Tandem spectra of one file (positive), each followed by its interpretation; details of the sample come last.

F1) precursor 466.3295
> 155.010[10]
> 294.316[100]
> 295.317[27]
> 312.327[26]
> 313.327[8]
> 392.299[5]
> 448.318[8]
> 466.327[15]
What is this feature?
C23H49NO6P+; most likely C23H48NO6P as [M+H]+. No structure assigned. Likely class: Glycerophospholipids. Confidence 0.98. tR 7.8 min.
Peaks:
- 155.010 C3H8O5P+
- 294.316 C20H40N+ (C3H9O6P lost)
- 312.327 C20H42NO+ (C3H7O5P lost)
- 466.327 C23H49NO6P+ precursor
Ranked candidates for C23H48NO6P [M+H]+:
- 0.09 CCCCCCCCC=CCCCCCCCCNCCOP(=O)(O)OCC(O)CO (in silico)
- 0.91 something else

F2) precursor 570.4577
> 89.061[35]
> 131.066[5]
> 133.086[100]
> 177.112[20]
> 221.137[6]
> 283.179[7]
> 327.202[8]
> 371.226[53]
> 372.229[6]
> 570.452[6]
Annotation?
C29H64NO9+; most likely C29H60O9 as [M+NH4]+. No structure assigned. Likely class: Organooxygen compounds. Confidence 0.94. tR 8.1 min.
Peaks:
- 89.061 C4H9O2+
- 133.086 C6H13O3+
- 177.112 C8H17O4+
- 327.202 C14H31O8+
Ranked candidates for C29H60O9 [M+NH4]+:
- 0.26 CCCCCCCCCCCC(C)OCCOCCOCCOCCOCCOCCOCCOCCO
- 0.14 CCCCCCCCCCCCCOCCOCCOCCOCCOCCOCCOCCOCCO
- 0.04 CCCCCCCCCCC(CC)OCCOCCOCCOCCOCCOCCOCCOCCO (in silico)
- 0.03 CCCCCCC(CCCCCC)OCCOCCOCCOCCOCCOCCOCCOCCO (in silico)
- 0.53 something else

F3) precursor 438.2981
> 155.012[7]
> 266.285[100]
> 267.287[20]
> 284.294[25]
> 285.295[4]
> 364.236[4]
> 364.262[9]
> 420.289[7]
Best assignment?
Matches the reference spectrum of LPE O-16:1: C21H44NO6P, ion [M+H]+. tR 7.2 min.
Peaks:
- 155.012 C3H8O5P+
- 266.285 C18H36N+ (C3H9O6P lost)
- 364.262 C18H39NO4P+ (C3H6O2 lost)
- 420.289 C21H43NO5P+ (H2O lost)

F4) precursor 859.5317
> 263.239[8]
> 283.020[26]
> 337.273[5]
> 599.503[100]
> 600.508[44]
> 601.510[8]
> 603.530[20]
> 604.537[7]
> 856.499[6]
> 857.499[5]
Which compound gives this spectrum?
Not annotated. tR 9.0 min.

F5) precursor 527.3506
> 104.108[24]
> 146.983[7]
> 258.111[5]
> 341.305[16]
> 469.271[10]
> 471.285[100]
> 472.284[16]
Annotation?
Unassigned. tR 7.4 min.

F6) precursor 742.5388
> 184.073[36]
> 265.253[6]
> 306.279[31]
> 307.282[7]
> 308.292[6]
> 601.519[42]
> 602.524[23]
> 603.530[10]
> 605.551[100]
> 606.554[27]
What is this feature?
Composition C41H77NO8P+; not identified further. Likely class: Glycerophospholipids. Confidence 0.98. tR 10.0 min.
Peaks:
- 184.073 C5H15NO4P+
- 265.253 C18H33O+
- 306.279 C20H36NO+
- 601.519 C39H69O4+ (C2H8NO4P lost)
- 605.551 C39H73O4+ (C2H4NO4P lost)

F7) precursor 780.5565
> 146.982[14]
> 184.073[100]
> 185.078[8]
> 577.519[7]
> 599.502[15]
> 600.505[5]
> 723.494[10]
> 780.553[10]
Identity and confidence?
[M+H]+ of PC 36:5, C44H78NO8P. Confidence 0.98. tR 8.7 min.
Peaks:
- 184.073 C5H15NO4P+
- 577.519 C37H69O4+
- 780.553 C44H79NO8P+ precursor

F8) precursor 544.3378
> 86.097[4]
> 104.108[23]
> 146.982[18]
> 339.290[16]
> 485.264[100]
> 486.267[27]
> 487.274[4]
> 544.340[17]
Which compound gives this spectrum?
C26H52NNaO7P+; most likely C26H52NO7P as [M+Na]+. No structure assigned. Likely class: Glycerophospholipids. Confidence 0.99. tR 7.2 min.
Peaks:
- 86.097 C5H12N+
- 104.108 C5H14NO+
- 146.982 C2H5NaO4P+
- 339.290 C21H39O3+
- 485.264 C23H43NaO7P+ (C3H9N lost)
- 544.340 C26H52NNaO7P+ precursor

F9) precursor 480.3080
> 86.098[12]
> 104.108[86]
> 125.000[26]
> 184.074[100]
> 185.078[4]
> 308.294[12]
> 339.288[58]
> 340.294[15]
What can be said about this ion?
Composition C23H47NO7P+; not identified further. Likely class: Glycerophospholipids. Confidence 1.00. tR 7.1 min.
Peaks:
- 104.108 C5H14NO+
- 125.000 C2H6O4P+
- 184.074 C5H15NO4P+

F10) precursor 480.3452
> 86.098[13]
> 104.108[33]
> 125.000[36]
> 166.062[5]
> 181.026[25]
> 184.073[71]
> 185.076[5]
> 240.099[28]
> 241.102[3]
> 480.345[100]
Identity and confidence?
Composition C24H51NO6P+; not identified further. Likely class: Glycerophospholipids. Confidence 1.00. tR 7.3 min.
Peaks:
- 104.108 C5H14NO+
- 125.000 C2H6O4P+
- 181.026 C5H10O5P+
- 184.073 C5H15NO4P+
- 480.345 C24H51NO6P+ precursor

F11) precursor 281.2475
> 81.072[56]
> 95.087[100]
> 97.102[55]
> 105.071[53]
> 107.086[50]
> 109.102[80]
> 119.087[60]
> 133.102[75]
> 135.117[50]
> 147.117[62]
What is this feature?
Composition C18H33O2+; not identified further. Likely class: Fatty Acyls. Confidence 1.00. tR 7.3 min.
Peaks:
- 95.087 C7H11+ (C11H22O2 lost)
- 97.102 C7H13+ (C11H20O2 lost)
- 105.071 C8H9+ (C10H24O2 lost)
- 107.086 C8H11+ (C10H22O2 lost)
- 109.102 C8H13+ (C10H20O2 lost)
- 119.087 C9H11+ (C9H22O2 lost)
- 133.102 C10H13+ (C8H20O2 lost)
- 135.117 C10H15+ (C8H18O2 lost)
- 147.117 C11H15+ (C7H18O2 lost)

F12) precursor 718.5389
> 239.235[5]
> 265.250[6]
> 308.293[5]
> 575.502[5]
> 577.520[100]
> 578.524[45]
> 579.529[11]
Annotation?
Fragments are those of a phosphatidylethanolamine. Mass fits PE 34:1, C39H76NO8P, as [M+H]+. Only the total of carbons and double bonds is known. tR 13.1 min.
Peaks:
- 577.520 C37H69O4+ (C2H8NO4P lost)

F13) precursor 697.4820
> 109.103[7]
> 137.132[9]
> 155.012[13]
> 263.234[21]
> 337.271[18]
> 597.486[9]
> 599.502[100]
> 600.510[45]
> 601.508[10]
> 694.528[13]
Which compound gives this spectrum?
No confident match or formula. tR 10.1 min.

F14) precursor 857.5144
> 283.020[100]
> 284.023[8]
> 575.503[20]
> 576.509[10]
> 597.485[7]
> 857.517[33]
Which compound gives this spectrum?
C43H79NaO13P+; most likely C43H79O13P as [M+Na]+. No structure assigned. Likely class: Glycerophospholipids. Confidence 0.99. tR 10.0 min.
Peaks:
- 283.020 C6H13NaO9P+
- 575.503 C35H68NaO4+
- 857.517 C43H79NaO13P+ precursor

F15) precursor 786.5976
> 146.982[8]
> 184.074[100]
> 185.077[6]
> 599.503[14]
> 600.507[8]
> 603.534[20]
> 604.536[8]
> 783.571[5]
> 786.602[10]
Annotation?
Composition C44H85NO8P+; not identified further. Likely class: Glycerophospholipids. Confidence 0.99. tR 8.8 min.
Peaks:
- 184.074 C5H15NO4P+
- 603.534 C39H71O4+ (C5H14NO4P lost)
- 786.602 C44H85NO8P+ precursor

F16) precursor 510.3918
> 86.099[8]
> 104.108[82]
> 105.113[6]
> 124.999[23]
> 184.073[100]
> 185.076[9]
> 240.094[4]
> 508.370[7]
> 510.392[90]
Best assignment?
[M+H]+ of LPC O-18:0, C26H56NO6P; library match, given at the level the spectrum supports. tR 7.8 min.
Peaks:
- 104.108 C5H14NO+
- 510.392 C26H57NO6P+ precursor

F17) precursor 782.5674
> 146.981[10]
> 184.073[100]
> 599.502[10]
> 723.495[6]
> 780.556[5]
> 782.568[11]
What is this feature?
PC 34:1, C42H82NO8P, [M+Na]+ (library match). Only the total of carbons and double bonds is known. tR 8.9 min.
Peaks:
- 146.981 C2H5NaO4P+
- 599.502 C37H68NaO4+ (C5H14NO4P lost)
- 782.568 C42H82NNaO8P+ precursor

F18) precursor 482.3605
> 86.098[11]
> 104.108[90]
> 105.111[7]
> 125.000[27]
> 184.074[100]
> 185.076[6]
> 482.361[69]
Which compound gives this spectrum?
LPC O-16:0, C24H52NO6P, [M+H]+ (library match). Compound class: ether lysophosphatidylcholine. tR 7.2 min.
Peaks:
- 104.108 C5H14NO+
- 125.000 C2H6O4P+
- 184.074 C5H15NO4P+
- 482.361 C24H53NO6P+ precursor

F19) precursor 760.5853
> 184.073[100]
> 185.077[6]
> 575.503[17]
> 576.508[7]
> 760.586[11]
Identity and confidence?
Lipid: PC 34:1 (C42H82NO8P, [M+H]+). Only the total of carbons and double bonds is known. tR 10.1 min.
Peaks:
- 184.073 C5H15NO4P+
- 760.586 C42H83NO8P+ precursor

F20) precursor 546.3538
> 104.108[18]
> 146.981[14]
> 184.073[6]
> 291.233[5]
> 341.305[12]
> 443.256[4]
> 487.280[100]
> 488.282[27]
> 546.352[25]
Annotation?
C26H54NO7P, [M+Na]+: LPC 18:0 or an isomer (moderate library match). Branching and the place of the chain on the backbone are not determined. tR 7.6 min.
Peaks:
- 104.108 C5H14NO+
- 341.305 C21H41O3+
- 487.280 C23H45NaO7P+ (C3H9N lost)
- 546.352 C26H54NNaO7P+ precursor

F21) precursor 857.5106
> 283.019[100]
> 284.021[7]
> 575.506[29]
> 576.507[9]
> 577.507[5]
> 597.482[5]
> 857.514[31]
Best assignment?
C43H79NaO13P+; most likely C43H79O13P as [M+Na]+. No structure assigned. Likely class: Glycerophospholipids. Confidence 0.99. tR 10.6 min.
Peaks:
- 283.019 C6H13NaO9P+
- 575.506 C37H67O4+
- 577.507 C33H69O7+
- 857.514 C43H79NaO13P+ precursor

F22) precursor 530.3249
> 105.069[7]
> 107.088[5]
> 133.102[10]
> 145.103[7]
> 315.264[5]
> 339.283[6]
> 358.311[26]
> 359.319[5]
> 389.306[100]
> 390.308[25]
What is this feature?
[M+H]+ of LPE 22:4, C27H48NO7P (rule-based lipid annotation). The chain is known only by its carbons and double bonds. tR 7.2 min.
Peaks:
- 105.069 C8H9+
- 133.102 C10H13+
- 358.311 C24H40NO+ (C3H9O6P lost)
- 389.306 C25H41O3+ (C2H8NO4P lost)

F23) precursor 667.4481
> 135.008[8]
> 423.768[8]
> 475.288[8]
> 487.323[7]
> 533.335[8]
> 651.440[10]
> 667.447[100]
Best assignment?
Not annotated. tR 11.7 min.

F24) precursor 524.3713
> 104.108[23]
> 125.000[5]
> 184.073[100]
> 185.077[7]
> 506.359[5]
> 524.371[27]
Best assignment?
lysophosphatidylcholine; LPC 18:0; C26H54NO7P; [M+H]+. tR 7.6 min.
Peaks:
- 104.108 C5H14NO+
- 125.000 C2H6O4P+
- 184.073 C5H15NO4P+
- 524.371 C26H55NO7P+ precursor

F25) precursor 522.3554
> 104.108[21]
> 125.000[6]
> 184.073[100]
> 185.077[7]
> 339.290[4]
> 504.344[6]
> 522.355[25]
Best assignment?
Fragments are those of a lysophosphatidylcholine. Mass fits LPC 18:1, C26H52NO7P, as [M+H]+. tR 7.2 min.
Peaks:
- 104.108 C5H14NO+
- 125.000 C2H6O4P+
- 184.073 C5H15NO4P+
- 339.290 C21H39O3+ (C5H14NO4P lost)
- 522.355 C26H53NO7P+ precursor

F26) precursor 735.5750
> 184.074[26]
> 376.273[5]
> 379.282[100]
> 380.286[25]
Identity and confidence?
Composition C42H80NaO8+; not identified further. Confidence 0.95. tR 8.6 min.
Peaks:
- 184.074 C9H12O4+•
- 379.282 C21H40NaO4+

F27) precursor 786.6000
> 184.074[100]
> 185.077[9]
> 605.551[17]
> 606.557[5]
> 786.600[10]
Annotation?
Level 3: PC 36:2 | C44H84NO8P | [M+H]+. tR 10.6 min.
Peaks:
- 184.074 C5H15NO4P+
- 605.551 C39H73O4+ (C5H12NO4P lost)
- 786.600 C44H85NO8P+ precursor

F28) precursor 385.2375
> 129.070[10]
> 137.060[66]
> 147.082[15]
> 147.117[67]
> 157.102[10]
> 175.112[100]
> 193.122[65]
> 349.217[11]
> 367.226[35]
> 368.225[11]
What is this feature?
Composition C24H33O4+; not identified further. Confidence 1.00. tR 7.4 min.
Peaks:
- 129.070 C10H9+
- 137.060 C8H9O2+
- 147.082 C10H11O+
- 147.117 C11H15+
- 157.102 C12H13+
- 175.112 C12H15O+
- 193.122 C12H17O2+ (C12H16O2 lost)
- 349.217 C24H29O2+ (2 H2O lost)

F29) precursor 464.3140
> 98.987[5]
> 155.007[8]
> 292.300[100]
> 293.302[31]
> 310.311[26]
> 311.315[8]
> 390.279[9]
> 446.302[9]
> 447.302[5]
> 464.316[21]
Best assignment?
C23H47NO6P+; most likely C23H46NO6P as [M+H]+. No structure assigned. Likely class: Glycerophospholipids. Confidence 0.99. tR 7.3 min.
Peaks:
- 292.300 C20H38N+ (C3H9O6P lost)
- 310.311 C20H40NO+ (C3H7O5P lost)
- 390.279 C20H41NO4P+ (C3H6O2 lost)
- 464.316 C23H47NO6P+ precursor
Ranked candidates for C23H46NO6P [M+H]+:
- 0.14 CCCCCC=CCC=CCCCCCCCCNCCOP(=O)(O)OCC(O)CO (in silico)
- 0.86 something else

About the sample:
Source given for the study: food fermentation metagenome
MS platform: maXis
Preparation in this study: Standard ethanol extraction; C18 reversed-phase UHPLC, Bruker maXis Impact, positive polarity data-dependent LC-MS/MS.
Material: Salami_NFS
Method: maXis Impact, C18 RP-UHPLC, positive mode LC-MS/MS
Food description: uncured dry salami
Extract: ethanol
Study: GFOP - Food - Plate4 fermented
MassIVE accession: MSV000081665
